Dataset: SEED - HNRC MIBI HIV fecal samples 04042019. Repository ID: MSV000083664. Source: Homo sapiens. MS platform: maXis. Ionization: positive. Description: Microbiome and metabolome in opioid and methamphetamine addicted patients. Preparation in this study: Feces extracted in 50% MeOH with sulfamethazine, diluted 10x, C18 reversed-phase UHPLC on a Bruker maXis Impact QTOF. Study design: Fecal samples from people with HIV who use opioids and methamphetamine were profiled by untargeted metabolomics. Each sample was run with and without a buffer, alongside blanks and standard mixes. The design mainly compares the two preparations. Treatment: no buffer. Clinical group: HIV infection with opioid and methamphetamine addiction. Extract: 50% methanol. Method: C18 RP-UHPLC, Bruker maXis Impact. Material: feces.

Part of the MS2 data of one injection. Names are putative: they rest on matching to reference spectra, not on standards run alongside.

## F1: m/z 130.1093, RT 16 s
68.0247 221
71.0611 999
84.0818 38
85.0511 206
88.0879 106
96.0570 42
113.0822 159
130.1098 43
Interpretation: Likely formula C4H11N5 ([M+H]+, ion C4H12N5+). Class: Organonitrogen compounds. Confidence 1.00.

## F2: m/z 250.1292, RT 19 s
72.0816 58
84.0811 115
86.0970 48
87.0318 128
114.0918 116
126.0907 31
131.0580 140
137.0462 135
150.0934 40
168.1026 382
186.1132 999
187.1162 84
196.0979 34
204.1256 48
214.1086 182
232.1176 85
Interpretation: Likely formula C10H19NO6 ([M+H]+, ion C10H20NO6+). Class: Carboxylic acids and derivatives. Confidence 0.98.
Candidates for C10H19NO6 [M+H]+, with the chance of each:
- 30% CC(C)C(NCC(=O)C(O)C(O)CO)C(=O)O
- 8% O=C(O)CCCCNCC1(O)OCC(O)C1O
- 62% not listed

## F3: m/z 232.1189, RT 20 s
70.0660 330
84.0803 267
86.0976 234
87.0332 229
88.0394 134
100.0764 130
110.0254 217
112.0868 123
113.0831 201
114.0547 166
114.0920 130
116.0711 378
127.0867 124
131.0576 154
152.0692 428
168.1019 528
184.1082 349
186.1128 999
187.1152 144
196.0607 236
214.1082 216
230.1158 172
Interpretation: Likely formula C10H17NO5 ([M+H]+, ion C10H18NO5+). Confidence 0.91.
Candidates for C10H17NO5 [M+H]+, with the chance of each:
- 10% aminoadipic-acid-C4:0, CCCC(=O)NC(CCCC(=O)O)C(=O)O
- 9% CC(C)C(C(=O)O)N1CC(O)CC1C(=O)O
- 81% not listed

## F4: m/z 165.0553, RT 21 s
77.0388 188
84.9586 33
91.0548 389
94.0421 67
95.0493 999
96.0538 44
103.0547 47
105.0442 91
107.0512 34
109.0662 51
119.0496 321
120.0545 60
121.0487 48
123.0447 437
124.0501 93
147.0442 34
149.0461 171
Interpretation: Ion formula C9H9O3+; adduct and structure open. Confidence 1.00.

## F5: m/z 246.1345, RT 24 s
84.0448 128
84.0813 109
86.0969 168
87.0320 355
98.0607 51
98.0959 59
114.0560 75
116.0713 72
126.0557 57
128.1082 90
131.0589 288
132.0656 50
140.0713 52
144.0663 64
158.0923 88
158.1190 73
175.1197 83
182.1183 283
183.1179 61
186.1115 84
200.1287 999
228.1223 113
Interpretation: Ion formula C11H20NO5+; adduct and structure open. Class: Carboxylic acids and derivatives. Confidence 0.99.
Candidates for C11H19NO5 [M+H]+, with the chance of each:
- 11% CC(C)CC(C(=O)O)N1CC(O)CC1C(=O)O
- 89% not listed

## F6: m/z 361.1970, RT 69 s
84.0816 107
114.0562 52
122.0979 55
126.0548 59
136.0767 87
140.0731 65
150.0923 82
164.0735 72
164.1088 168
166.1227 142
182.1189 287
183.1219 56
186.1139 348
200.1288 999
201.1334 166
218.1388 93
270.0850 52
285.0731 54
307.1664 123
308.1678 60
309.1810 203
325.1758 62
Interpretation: Fragments: 307.1664 C16H23N2O4+, 200.1288 C10H18NO3+, 186.1139 C9H16NO3+, 182.1189 C10H16NO2+, 166.1227 C10H16NO+, 84.0816 C5H10N+. Ion formula C16H29N2O7+; adduct and structure open. Confidence 0.93.

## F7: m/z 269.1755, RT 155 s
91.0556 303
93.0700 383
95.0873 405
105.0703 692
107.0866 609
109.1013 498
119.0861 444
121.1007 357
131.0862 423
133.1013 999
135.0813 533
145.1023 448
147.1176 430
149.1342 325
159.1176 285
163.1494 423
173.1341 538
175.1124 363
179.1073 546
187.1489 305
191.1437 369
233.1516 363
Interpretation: Fragment formulas: 133.1013 C10H13+, 107.0866 C8H11+, 105.0703 C8H9+. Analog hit: Burrodin | C=C1C(=O)OC2CC(C)C3C(O)CC(=O)C3(C)CC12 | [M+H]+ | delta +4.0313 | +H4. That gives C15H24O4 ([M+H]+). Likely change: four more hydrogens. The link is tentative.

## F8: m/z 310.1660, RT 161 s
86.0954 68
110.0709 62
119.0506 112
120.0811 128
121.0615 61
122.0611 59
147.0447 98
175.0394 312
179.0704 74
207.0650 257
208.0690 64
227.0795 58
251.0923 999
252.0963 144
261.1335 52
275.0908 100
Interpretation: Assigned ions: 251.0923 C13H15O5+, 207.0650 C11H11O4+, 147.0447 C9H7O2+, 120.0811 C8H10N+. C16H24NO5, seen as [M]+; assigned to Sinapine, COc1cc(C=CC(=O)OCC[N+](C)(C)C)cc(OC)c1O. Class: Cinnamic acids and derivatives. Confidence 0.95.
Candidates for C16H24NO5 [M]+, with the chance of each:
- 95% Sinapine, COc1cc(C=CC(=O)OCC[N+](C)(C)C)cc(OC)c1O
- 5% not listed

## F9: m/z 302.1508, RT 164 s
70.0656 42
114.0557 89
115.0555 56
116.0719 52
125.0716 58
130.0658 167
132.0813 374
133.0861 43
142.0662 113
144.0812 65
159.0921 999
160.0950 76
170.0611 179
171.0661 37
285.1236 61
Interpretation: Characteristic ions: 159.0921 tryptophan immonium. C16H19N3O3, [M+H]+: trp-pro or an isomer (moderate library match). NC(Cc1c[nH]c2ccccc12)C(=O)N1CCCC1C(=O)O

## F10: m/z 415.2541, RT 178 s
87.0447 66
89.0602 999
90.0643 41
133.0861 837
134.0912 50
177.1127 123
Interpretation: Assigned ions: 177.1127 C8H17O4+, 133.0861 C6H13O3+, 89.0602 C4H9O2+, 87.0447 C4H7O2+. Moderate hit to Nonaethylene glycol, O(CCOCCO)CCOCCOCCOCCOCCOCCOCCO; C18H38O10 as [M+H]+. The formula is firmer than the structure.

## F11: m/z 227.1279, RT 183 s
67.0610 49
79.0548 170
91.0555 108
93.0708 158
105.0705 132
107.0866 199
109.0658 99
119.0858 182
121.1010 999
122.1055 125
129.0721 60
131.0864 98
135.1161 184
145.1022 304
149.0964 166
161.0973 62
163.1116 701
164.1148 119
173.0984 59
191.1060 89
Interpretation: Fragment formulas: 163.1116 C11H15O+, 145.1022 C11H13+, 121.1010 C9H13+, 107.0866 C8H11+. Likely formula C12H18O4 ([M+H]+, ion C12H19O4+). Confidence 0.93.
Candidates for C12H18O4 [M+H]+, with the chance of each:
- 16% 12-hydroxyjasmonic acid, O=C(O)CC1CCC(=O)C1CC=CCCO
- 10% 5-[4-(5-oxooxolan-2-yl)butyl]oxolan-2-one, O=C1CCC(CCCCC2CCC(=O)O2)O1
- 3% 3-(2-oxo-1-oxaspiro[4.5]decan-4-yl)propanoic acid, O=C(O)CCC1CC(=O)OC12CCCCC2
- 71% not listed

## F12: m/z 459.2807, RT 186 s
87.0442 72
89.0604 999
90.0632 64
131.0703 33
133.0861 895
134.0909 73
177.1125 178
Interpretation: Peaks explained: 133.0861 C6H13O3+, 89.0604 C4H9O2+. C20H42O11, [M+H]+: decaethylene glycol or an isomer (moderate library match). OCCOCCOCCOCCOCCOCCOCCOCCOCCOCCO

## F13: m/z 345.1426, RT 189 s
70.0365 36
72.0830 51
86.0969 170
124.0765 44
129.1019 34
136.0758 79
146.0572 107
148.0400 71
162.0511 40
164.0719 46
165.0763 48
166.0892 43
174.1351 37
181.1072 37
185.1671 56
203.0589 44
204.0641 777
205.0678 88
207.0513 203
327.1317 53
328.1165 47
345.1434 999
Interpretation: Ion formula C16H22N2NaO5+; adduct and structure open. Another ion of the same compound would help confirm this. Confidence 0.92.

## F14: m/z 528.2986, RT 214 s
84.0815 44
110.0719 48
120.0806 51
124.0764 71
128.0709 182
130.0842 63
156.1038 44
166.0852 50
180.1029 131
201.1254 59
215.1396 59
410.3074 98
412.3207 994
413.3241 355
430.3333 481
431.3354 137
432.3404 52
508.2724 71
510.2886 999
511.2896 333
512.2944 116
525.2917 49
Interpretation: Main product ions: 510.2886 C27H44NO6S+, 430.3333 C27H44NO3+, 128.0709 C6H10NO2+. Likely formula C27H45NO7S ([M+H]+, ion C27H46NO7S+). Confidence 0.93.

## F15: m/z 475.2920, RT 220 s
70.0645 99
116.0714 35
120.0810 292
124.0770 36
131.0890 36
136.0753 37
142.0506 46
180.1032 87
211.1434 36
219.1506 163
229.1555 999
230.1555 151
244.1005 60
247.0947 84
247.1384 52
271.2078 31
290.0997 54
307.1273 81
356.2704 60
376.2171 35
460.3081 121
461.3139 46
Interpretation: Likely formula C25H38N4O5 ([M+H]+, ion C25H39N4O5+). Confidence 0.90.
Candidates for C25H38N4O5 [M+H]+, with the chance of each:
- 8% CCC(C)C(NC(=O)C1CCCN1C(=O)C(Cc1ccccc1)NC(=O)C(N)C(C)C)C(=O)O (in silico)
- 7% CC(C)CC(NC(=O)C1CCCN1C(=O)C(Cc1ccccc1)NC(=O)C(N)C(C)C)C(=O)O (in silico)
- 85% not listed

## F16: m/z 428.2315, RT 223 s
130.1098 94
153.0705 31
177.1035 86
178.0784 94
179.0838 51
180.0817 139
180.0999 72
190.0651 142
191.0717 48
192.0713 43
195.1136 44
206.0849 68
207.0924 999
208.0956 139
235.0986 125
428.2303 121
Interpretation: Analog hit: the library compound | CCc1nc2c(CC)cn(Cc3ccc(-c4ccccc4-c4nn[nH]n4)cc3)n2n1 | [M+H]+ | delta +29.0265 | +CH3N. So [M+H]+ of C23H25N9. Treat the relationship as a lead only.

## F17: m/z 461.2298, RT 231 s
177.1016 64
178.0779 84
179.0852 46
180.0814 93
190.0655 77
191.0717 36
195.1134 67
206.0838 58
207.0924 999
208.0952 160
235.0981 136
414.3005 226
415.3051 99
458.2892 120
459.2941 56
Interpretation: Likely formula C25H28N6O3 ([M+H]+, ion C25H29N6O3+). Confidence 0.96.

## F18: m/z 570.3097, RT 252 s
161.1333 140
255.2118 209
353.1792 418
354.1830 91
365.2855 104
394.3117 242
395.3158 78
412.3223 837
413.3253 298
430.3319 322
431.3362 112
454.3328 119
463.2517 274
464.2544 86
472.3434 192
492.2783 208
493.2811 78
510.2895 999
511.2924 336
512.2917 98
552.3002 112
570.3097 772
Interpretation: Likely formula C29H47NO8S ([M+H]+, ion C29H48NO8S+). Confidence 0.93.

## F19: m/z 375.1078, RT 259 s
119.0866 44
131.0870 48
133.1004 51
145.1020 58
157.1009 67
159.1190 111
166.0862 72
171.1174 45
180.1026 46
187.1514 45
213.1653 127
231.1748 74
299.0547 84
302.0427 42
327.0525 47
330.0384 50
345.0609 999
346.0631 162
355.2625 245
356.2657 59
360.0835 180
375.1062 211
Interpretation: Likely formula C19H18O8 ([M+H]+, ion C19H19O8+). Confidence 0.97.

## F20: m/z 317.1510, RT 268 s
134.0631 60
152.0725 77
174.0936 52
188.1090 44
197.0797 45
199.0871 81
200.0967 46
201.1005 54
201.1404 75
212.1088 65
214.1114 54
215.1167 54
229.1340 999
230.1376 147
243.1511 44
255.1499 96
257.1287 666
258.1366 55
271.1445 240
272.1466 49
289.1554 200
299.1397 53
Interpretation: Likely formula C17H20N2O4 ([M+H]+, ion C17H21N2O4+). Confidence 0.95.
